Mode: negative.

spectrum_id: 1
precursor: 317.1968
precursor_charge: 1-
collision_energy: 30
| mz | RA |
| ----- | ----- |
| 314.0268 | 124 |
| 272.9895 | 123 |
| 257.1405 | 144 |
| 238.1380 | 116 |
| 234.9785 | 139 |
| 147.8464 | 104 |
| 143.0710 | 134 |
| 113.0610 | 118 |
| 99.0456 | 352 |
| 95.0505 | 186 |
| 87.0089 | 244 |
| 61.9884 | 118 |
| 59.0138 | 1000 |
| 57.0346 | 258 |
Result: The ion is C16H29O6-. (p = 0.98). Retention time: 1.8 min.
Fragment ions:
- 57.0346 C3H5O-
- 59.0138 C2H3O2-
- 87.0089 C3H3O3-
- 95.0505 C6H7O-
- 99.0456 C5H7O2-
- 113.0610 C6H9O2-
- 143.0710 C7H11O3-

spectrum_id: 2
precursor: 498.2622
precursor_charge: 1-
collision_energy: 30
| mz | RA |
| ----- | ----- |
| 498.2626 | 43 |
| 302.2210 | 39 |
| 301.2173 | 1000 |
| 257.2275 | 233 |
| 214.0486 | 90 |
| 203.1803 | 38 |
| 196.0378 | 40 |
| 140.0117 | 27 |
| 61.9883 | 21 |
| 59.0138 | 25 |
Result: Lipid: LPE 20:5 (C25H42NO7P, [M-H]-). The chain is known only by its carbons and double bonds. Retention time: 1.8 min.
Fragment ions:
- 214.0486 C5H13NO6P-
- 257.2275 C19H29-
- 301.2173 C20H29O2-
- 498.2626 precursor

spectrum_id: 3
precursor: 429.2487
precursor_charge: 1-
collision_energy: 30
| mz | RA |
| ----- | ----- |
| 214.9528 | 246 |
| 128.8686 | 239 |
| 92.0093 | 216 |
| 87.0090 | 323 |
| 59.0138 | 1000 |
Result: The ion is C22H37O8-. (p = 0.91). Retention time: 1.9 min.
Fragment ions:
- 59.0138 C2H3O2-
- 87.0090 C3H3O3-

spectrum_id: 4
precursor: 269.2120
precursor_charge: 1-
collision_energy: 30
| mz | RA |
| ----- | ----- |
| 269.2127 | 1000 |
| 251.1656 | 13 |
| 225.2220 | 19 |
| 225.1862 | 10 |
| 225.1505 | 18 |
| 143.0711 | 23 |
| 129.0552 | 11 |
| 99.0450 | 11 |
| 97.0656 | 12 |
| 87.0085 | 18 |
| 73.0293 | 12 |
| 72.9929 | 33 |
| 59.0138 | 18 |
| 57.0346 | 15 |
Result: C16H29O3-; most likely C16H30O3 as [M-H]-. No structure assigned. (p = 0.87). Retention time: 1.9 min.
Fragment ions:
- 57.0346 C3H5O-
- 59.0138 C2H3O2-
- 72.9929 C2HO3-
- 73.0293 C3H5O2-
- 87.0085 C3H3O3-
- 97.0656 C6H9O-
- 99.0450 C5H7O2-
- 129.0552 C6H9O3-
- 143.0711 C7H11O3-
- 225.1862 C14H25O2-
- 225.2220 C15H29O-
- 269.2127 precursor

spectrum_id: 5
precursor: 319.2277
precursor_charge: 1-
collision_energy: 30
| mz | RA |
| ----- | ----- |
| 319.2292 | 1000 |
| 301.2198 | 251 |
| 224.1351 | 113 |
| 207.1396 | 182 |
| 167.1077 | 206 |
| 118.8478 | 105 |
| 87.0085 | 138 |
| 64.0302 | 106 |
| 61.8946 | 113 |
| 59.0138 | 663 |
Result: C20H31O3-; most likely C20H32O3 as [M-H]-. No structure assigned. (p = 0.95). Retention time: 1.9 min.
Fragment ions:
- 59.0138 C2H3O2-
- 87.0085 C3H3O3-
- 167.1077 C10H15O2-
- 207.1396 C13H19O2-
- 319.2292 precursor

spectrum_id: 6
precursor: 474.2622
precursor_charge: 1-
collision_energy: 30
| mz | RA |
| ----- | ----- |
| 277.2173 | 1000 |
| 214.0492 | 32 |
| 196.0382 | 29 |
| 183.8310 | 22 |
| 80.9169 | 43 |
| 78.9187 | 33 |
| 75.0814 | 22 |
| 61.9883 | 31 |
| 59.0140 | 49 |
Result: [M-H]- of LPE 18:3, C23H42NO7P (rule-based lipid annotation). Retention time: 2.0 min.
Fragment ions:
- 59.0140 C2H3O2-
- 277.2173 C18H29O2-

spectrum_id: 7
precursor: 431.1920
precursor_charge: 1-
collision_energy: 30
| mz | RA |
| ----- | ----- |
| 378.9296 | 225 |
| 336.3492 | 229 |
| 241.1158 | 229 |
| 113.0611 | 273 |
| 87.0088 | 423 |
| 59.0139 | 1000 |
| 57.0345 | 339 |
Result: The ion is C20H31O10-. (p = 0.95). Retention time: 2.0 min.
Fragment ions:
- 57.0345 C3H5O-
- 59.0139 C2H3O2-
- 87.0088 C3H3O3-
- 113.0611 C6H9O2-

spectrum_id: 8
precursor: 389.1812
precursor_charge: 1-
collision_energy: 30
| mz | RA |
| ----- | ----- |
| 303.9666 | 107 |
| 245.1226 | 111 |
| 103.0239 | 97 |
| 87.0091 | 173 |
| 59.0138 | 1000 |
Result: The ion is C18H29O9-. (p = 0.93). Retention time: 2.0 min.
Fragment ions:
- 59.0138 C2H3O2-
- 87.0091 C3H3O3-

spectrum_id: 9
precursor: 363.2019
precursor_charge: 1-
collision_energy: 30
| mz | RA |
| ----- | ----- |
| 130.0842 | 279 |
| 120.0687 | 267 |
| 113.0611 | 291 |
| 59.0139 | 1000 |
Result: The ion is C17H31O8-. (p = 0.90). Retention time: 2.0 min.
Fragment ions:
- 59.0139 C2H3O2-
- 113.0611 C6H9O2-

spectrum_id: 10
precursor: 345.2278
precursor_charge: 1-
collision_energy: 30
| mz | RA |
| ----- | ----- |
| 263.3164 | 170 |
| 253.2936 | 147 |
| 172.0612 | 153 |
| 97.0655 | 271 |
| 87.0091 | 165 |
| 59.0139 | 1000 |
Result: The ion is C18H33O6-. (p = 0.95). Retention time: 2.1 min.
Fragment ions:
- 59.0139 C2H3O2-
- 87.0091 C3H3O3-
- 97.0655 C6H9O-

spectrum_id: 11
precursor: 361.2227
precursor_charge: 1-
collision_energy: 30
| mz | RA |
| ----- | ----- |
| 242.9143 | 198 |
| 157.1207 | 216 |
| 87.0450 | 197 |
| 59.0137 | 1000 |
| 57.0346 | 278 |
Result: The ion is C18H33O7-. (p = 0.93). Retention time: 2.1 min.
Fragment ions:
- 57.0346 C3H5O-
- 59.0137 C2H3O2-
- 87.0450 C4H7O2-

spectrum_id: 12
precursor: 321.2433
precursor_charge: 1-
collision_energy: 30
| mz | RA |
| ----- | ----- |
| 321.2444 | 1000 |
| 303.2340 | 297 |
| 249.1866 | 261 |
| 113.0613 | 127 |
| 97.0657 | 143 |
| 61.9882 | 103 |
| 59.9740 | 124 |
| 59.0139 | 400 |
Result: The ion is C20H33O3-. (p = 1.00). Retention time: 2.1 min.
Fragment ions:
- 59.0139 C2H3O2-
- 97.0657 C6H9O-
- 113.0613 C6H9O2-
- 249.1866 C16H25O2-
- 321.2444 precursor

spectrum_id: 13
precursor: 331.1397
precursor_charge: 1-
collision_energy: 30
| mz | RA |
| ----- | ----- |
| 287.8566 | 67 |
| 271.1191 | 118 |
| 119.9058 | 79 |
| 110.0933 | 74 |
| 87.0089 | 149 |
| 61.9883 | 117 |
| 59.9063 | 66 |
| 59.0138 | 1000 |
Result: The ion is C15H23O8-. (p = 0.99). Retention time: 2.2 min.
Fragment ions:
- 59.0138 C2H3O2-
- 87.0089 C3H3O3-
- 271.1191 C13H19O6-

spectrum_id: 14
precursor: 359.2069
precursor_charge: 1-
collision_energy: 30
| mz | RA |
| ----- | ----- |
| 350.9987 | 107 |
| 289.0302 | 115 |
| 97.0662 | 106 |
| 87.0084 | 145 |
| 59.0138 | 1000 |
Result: The ion is C18H31O7-. (p = 0.98). Retention time: 2.2 min.
Fragment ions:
- 59.0138 C2H3O2-
- 87.0084 C3H3O3-
- 97.0662 C6H9O-

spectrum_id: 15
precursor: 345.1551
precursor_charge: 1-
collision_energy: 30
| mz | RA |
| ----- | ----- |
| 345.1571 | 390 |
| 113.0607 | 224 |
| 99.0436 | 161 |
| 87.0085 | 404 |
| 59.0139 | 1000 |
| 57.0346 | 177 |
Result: The ion is C16H25O8-. (p = 0.97). Retention time: 2.2 min.
Fragment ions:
- 57.0346 C3H5O-
- 59.0139 C2H3O2-
- 87.0085 C3H3O3-
- 113.0607 C6H9O2-
- 345.1571 precursor

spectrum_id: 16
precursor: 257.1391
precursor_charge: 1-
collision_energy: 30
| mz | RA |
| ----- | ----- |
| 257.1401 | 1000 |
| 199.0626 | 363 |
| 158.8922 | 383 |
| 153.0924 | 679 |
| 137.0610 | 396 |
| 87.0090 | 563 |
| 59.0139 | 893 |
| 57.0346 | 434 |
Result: The ion is C13H21O5-. (p = 1.00). Retention time: 2.2 min.
Fragment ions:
- 57.0346 C3H5O-
- 59.0139 C2H3O2-
- 87.0090 C3H3O3-
- 137.0610 C8H9O2-
- 153.0924 C9H13O2-
- 257.1401 precursor

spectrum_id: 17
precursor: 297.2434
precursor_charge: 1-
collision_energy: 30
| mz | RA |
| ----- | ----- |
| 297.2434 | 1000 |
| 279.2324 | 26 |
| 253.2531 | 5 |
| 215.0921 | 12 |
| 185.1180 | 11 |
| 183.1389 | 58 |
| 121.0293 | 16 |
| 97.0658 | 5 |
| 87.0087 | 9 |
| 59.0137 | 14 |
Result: The ion is C18H33O3-. (p = 0.99). Retention time: 2.3 min.
Fragment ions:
- 59.0137 C2H3O2-
- 87.0087 C3H3O3-
- 97.0658 C6H9O-
- 183.1389 C11H19O2-
- 185.1180 C10H17O3-
- 253.2531 C17H33O-
- 279.2324 C18H31O2-
- 297.2434 precursor

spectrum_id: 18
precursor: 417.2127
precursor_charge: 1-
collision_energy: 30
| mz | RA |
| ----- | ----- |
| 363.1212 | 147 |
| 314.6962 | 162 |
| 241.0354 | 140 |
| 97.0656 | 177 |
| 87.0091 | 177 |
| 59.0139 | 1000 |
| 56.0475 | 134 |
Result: The ion is C20H33O9-. (p = 0.97). Retention time: 2.3 min.
Fragment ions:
- 59.0139 C2H3O2-
- 87.0091 C3H3O3-
- 97.0656 C6H9O-

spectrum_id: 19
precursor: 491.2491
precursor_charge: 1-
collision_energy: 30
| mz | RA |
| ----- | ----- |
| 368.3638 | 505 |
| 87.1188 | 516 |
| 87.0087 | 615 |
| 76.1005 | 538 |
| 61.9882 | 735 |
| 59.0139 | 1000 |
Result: The ion is C23H39O11-. Another ion of the same compound would help confirm this. (p = 0.90). Retention time: 2.3 min.
Fragment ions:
- 59.0139 C2H3O2-
- 87.0087 C3H3O3-
- 87.1188 C6H15-

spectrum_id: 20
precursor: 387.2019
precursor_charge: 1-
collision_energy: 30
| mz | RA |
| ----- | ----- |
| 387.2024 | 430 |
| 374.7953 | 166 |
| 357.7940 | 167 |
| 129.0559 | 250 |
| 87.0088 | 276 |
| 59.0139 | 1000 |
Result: The ion is C19H31O8-. (p = 0.97). Retention time: 2.3 min.
Fragment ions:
- 59.0139 C2H3O2-
- 87.0088 C3H3O3-
- 129.0559 C6H9O3-
- 387.2024 precursor

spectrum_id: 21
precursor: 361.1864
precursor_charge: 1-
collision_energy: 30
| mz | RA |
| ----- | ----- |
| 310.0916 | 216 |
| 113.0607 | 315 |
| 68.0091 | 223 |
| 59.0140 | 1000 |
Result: The ion is C17H29O8-. (p = 0.91). Retention time: 2.4 min.
Fragment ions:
- 59.0140 C2H3O2-
- 113.0607 C6H9O2-

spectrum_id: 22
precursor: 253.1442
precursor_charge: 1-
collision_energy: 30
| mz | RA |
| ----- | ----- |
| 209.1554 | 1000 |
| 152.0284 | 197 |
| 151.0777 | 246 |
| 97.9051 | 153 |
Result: The ion is C14H21O4-. (p = 0.91). Retention time: 2.4 min.
Fragment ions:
- 209.1554 C13H21O2-

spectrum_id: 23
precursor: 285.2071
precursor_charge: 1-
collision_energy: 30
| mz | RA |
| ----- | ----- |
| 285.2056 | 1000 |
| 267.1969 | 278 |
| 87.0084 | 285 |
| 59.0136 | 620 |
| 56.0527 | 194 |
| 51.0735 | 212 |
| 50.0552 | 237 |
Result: The ion is C16H29O4-. (p = 1.00). Retention time: 2.4 min.
Fragment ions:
- 59.0136 C2H3O2-
- 87.0084 C3H3O3-
- 267.1969 C16H27O3-
- 285.2056 precursor

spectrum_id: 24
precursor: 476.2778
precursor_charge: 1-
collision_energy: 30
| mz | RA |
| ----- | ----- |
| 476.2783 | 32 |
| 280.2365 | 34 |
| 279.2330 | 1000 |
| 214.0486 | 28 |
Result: C23H43NO7P-; most likely C23H44NO7P as [M-H]-. No structure assigned. (p = 1.00). Retention time: 2.5 min.
Fragment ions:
- 279.2330 C18H31O2-
- 476.2783 precursor

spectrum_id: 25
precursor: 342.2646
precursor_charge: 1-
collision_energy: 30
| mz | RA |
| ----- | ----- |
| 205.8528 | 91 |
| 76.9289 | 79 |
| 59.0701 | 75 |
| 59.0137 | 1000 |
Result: The ion is C19H36NO4-. (p = 0.92). Retention time: 2.5 min.
Fragment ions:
- 59.0137 C2H3O2-

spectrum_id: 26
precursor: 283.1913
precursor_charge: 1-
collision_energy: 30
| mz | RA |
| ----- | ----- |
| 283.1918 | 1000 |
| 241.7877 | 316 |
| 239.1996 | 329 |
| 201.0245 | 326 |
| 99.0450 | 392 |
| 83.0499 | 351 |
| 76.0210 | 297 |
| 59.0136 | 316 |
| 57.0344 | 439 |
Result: The ion is C16H27O4-. (p = 0.94). Retention time: 2.5 min.
Fragment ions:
- 57.0344 C3H5O-
- 59.0136 C2H3O2-
- 83.0499 C5H7O-
- 99.0450 C5H7O2-
- 283.1918 precursor

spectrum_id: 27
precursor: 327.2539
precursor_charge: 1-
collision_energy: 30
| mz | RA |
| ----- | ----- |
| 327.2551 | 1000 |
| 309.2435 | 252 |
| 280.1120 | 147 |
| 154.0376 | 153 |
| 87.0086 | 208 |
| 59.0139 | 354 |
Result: The ion is C19H35O4-. (p = 0.98). Retention time: 2.6 min.
Fragment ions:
- 59.0139 C2H3O2-
- 87.0086 C3H3O3-
- 309.2435 C19H33O3-
- 327.2551 precursor

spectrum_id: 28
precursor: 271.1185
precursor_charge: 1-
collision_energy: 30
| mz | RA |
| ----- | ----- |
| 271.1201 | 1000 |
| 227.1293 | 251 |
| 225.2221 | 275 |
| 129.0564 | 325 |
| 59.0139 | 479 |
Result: The ion is C13H19O6-. (p = 0.91). Retention time: 2.7 min.
Fragment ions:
- 59.0139 C2H3O2-
- 129.0564 C6H9O3-
- 227.1293 C12H19O4-
- 271.1201 precursor

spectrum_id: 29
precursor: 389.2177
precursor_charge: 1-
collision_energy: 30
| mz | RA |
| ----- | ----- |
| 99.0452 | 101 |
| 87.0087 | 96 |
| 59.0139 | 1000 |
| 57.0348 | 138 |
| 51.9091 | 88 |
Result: The ion is C19H33O8-. (p = 1.00). Retention time: 2.7 min.
Fragment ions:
- 57.0348 C3H5O-
- 59.0139 C2H3O2-
- 87.0087 C3H3O3-
- 99.0452 C5H7O2-

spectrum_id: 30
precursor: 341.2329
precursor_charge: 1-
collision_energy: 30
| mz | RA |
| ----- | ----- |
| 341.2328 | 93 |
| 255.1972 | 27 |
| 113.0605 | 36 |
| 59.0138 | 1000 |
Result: The ion is C19H33O5-. (p = 0.95). Retention time: 2.7 min.
Fragment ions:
- 59.0138 C2H3O2-
- 341.2328 precursor

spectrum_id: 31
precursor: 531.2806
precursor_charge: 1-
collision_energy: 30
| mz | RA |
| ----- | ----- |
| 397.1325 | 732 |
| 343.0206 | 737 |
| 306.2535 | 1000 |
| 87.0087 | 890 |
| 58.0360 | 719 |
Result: No annotation. Retention time: 2.7 min.

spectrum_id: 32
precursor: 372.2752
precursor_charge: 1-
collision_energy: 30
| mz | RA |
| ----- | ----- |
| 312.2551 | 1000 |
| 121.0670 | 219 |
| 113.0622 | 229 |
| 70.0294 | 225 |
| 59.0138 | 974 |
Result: The ion is C20H38NO5-. (p = 0.96). Retention time: 2.8 min.
Fragment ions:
- 59.0138 C2H3O2-
- 70.0294 C3H4NO-
- 312.2551 C18H34NO3-

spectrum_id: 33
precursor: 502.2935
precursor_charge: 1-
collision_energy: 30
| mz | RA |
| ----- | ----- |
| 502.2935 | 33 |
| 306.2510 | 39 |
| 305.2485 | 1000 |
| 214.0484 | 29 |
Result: LPE 20:3, C25H46NO7P, [M-H]-; lysophosphatidylethanolamine by its class-specific fragments. Double-bond position and branching are not determined. Retention time: 2.8 min.
Fragment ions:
- 305.2485 C20H33O2-
- 502.2935 precursor

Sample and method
Organism or sample type: Caenorhabditis elegans
Instrument: Thermo Orbitrap ID-X Tribrid
Study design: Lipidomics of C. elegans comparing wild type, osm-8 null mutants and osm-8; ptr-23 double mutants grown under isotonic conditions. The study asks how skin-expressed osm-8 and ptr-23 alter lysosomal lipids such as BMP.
Method: negative mode lipidomics, C18
Time: day 1 adult
Genotype: wild type
Medium: NGM plates with OP50, 51 mM NaCl
Material: whole worms (day 1 adults)
Dataset: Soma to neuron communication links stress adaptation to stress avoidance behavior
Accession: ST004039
